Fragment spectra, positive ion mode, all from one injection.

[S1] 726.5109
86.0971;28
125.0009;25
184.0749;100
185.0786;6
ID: PC 32:4, C40H72NO8P, [M+H]+; phosphatidylcholine by its class-specific fragments. Retention time: 280 s.
Peaks:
- 86.0971 C5H12N+

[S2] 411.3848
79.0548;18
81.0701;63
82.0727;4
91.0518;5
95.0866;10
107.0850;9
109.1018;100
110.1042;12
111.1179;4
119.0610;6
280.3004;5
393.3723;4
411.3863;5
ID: Ion formula probably C26H51O3+. (p = 0.55). Retention time: 282 s.
Peaks:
- 79.0548 C6H7+
- 81.0701 C6H9+
- 95.0866 C7H11+
- 107.0850 C8H11+
- 109.1018 C8H13+
- 111.1179 C8H15+
- 393.3723 C26H49O2+
- 411.3863 C26H51O3+ (precursor)

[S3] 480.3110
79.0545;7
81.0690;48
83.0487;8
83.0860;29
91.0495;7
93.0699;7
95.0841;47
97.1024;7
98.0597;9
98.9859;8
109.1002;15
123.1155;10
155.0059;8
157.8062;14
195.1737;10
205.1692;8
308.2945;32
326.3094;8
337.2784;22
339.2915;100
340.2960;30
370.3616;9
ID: lysophosphatidylethanolamine; LPE 18:1; C23H46NO7P; [M+H]+. Retention time: 303 s.
Peaks:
- 79.0545 C6H7+
- 81.0690 C6H9+
- 83.0487 C5H7O+
- 83.0860 C6H11+
- 93.0699 C7H9+
- 97.1024 C7H13+
- 98.0597 C5H8NO+
- 98.9859 H4O4P+
- 109.1002 C8H13+
- 195.1737 C13H23O+
- 308.2945 C20H38NO+
- 326.3094 C20H40NO2+
- 339.2915 C21H39O3+

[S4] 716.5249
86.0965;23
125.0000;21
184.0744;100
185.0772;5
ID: The ion is best explained as C39H75NO8P+. Retention time: 304 s.
Peaks:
- 86.0965 C5H12N+

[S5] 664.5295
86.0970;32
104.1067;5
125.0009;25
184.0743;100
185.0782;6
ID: Lipid: PC O-28:0 (C36H74NO7P, [M+H]+). Retention time: 306 s.
Peaks:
- 86.0970 C5H12N+
- 104.1067 C5H14NO+

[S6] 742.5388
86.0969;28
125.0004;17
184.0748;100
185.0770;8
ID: The ion is C41H77NO8P+. Class: Glycerophospholipids. (p = 1.00). Retention time: 307 s.
Peaks:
- 86.0969 C5H12N+

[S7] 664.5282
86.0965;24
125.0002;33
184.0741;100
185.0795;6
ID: [M+H]+ of PC O-28:0, C36H74NO7P (rule-based lipid annotation). Retention time: 308 s.
Peaks:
- 86.0965 C5H12N+

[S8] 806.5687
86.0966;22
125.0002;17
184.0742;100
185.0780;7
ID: Lipid: PC 38:6 (C46H80NO8P, [M+H]+). Retention time: 311 s.
Peaks:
- 86.0966 C5H12N+

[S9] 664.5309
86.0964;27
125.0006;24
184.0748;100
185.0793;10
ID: ether phosphatidylcholine; PC O-28:0; C36H74NO7P; [M+H]+. Only the total of carbons and double bonds is known. Retention time: 311 s.
Peaks:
- 86.0964 C5H12N+

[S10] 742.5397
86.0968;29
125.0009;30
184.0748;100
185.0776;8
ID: The ion is C41H77NO8P+. Class: Glycerophospholipids. (p = 1.00). Retention time: 311 s.
Peaks:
- 86.0968 C5H12N+

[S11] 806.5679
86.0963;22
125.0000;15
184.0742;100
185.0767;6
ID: PC 38:6, C46H80NO8P, [M+H]+; phosphatidylcholine by its class-specific fragments. Retention time: 313 s.
Peaks:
- 86.0963 C5H12N+

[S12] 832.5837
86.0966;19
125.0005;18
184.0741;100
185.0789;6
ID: PC 40:7, C48H82NO8P, [M+H]+; phosphatidylcholine by its class-specific fragments. Sum composition; the individual chains are not resolved. Retention time: 323 s.
Peaks:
- 86.0966 C5H12N+

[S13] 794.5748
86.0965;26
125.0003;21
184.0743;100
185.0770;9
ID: The ion is C45H81NO8P+. (p = 1.00). Retention time: 326 s.
Peaks:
- 86.0965 C5H12N+

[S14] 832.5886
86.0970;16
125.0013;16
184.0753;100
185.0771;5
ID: PC 40:7, C48H82NO8P, [M+H]+; phosphatidylcholine by its class-specific fragments. Sum composition; the individual chains are not resolved. Retention time: 327 s.
Peaks:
- 86.0970 C5H12N+

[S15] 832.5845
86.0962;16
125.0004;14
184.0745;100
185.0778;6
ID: phosphatidylcholine; PC 40:7; C48H82NO8P; [M+H]+. Retention time: 330 s.
Peaks:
- 86.0962 C5H12N+

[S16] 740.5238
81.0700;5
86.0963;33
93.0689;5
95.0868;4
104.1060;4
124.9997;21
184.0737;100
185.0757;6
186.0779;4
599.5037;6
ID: The ion is C41H75NO8P+. Class: Glycerophospholipids. (p = 1.00). Retention time: 337 s.
Peaks:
- 81.0700 C6H9+
- 86.0963 C5H12N+
- 93.0689 C7H9+
- 95.0868 C7H11+
- 104.1060 C5H14NO+
- 599.5037 C39H67O4+

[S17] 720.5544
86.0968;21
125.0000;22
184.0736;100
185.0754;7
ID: phosphatidylcholine; PC 31:0; C39H78NO8P; [M+H]+. Retention time: 338 s.
Peaks:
- 86.0968 C5H12N+

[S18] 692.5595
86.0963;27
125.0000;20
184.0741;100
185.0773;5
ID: [M+H]+ of PC O-30:0, C38H78NO7P (rule-based lipid annotation). Retention time: 339 s.
Peaks:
- 86.0963 C5H12N+

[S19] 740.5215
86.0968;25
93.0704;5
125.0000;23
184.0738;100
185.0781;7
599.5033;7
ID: The ion is C41H75NO8P+. Class: Glycerophospholipids. (p = 1.00). Retention time: 339 s.
Peaks:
- 86.0968 C5H12N+
- 93.0704 C7H9+
- 599.5033 C39H67O4+

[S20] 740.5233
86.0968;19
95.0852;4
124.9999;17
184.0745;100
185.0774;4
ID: The ion is C41H75NO8P+. Class: Glycerophospholipids. (p = 1.00). Retention time: 340 s.
Peaks:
- 86.0968 C5H12N+
- 95.0852 C7H11+

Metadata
Source: Mus musculus
Mass spectrometer: maXis
Preparation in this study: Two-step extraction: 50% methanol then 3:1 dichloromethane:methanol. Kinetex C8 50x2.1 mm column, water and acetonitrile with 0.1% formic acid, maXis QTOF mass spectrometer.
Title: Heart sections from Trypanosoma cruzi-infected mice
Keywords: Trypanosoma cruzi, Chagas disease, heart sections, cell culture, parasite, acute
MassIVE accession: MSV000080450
